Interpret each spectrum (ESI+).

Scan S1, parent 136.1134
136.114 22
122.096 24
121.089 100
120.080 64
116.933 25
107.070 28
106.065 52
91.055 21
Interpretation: Composition C9H14N+; not identified further. Class: Pyridines and derivatives. RT 467 s.

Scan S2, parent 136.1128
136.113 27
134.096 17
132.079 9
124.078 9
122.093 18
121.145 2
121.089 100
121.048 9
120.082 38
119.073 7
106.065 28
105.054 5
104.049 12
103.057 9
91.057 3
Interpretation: Composition C9H14N+; not identified further. RT 539 s.

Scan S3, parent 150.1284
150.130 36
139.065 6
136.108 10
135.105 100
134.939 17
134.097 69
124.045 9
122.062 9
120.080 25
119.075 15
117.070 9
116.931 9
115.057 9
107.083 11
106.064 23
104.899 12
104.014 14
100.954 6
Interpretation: Composition C10H16N+; not identified further. Class: Pyridines and derivatives. RT 199 s.

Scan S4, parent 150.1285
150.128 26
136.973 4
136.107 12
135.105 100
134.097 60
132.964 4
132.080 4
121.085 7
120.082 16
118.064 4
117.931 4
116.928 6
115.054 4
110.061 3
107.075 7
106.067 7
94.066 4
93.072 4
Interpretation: Composition C10H16N+; not identified further. RT 330 s.

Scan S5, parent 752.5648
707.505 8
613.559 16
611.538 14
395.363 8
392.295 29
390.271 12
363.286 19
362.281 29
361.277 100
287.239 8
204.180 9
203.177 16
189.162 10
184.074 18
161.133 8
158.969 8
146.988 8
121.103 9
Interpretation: Composition C43H79NO7P+; not identified further. RT 572 s.

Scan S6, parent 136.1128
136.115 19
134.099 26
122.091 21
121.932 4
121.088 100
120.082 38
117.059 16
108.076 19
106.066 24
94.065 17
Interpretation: Composition C9H14N+; not identified further. RT 509 s.

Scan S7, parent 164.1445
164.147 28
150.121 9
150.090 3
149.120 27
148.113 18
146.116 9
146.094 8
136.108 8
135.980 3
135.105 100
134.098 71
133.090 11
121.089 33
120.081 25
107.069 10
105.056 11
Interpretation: C11H18N+; most likely C11H17N as [M+H]+. No structure assigned. RT 588 s.

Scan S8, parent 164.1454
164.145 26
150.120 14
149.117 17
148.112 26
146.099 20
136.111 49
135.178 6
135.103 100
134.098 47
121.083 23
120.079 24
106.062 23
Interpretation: C11H18N+; most likely C11H17N as [M+H]+. No structure assigned. RT 523 s.

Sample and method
Sample origin: Homo sapiens
MS platform: maXis
Study design: Longitudinal sputum samples from a single cystic fibrosis patient over about four years, covering four pulmonary exacerbation events. The study asks whether lipids and other metabolites track exacerbation, treatment and stable states in this individual.
Clinical group: cystic fibrosis
Material: sputum
Extract: ethyl acetate then methanol
Method: maXis qTOF, positive mode
Project: 4y longitudinal
Accession: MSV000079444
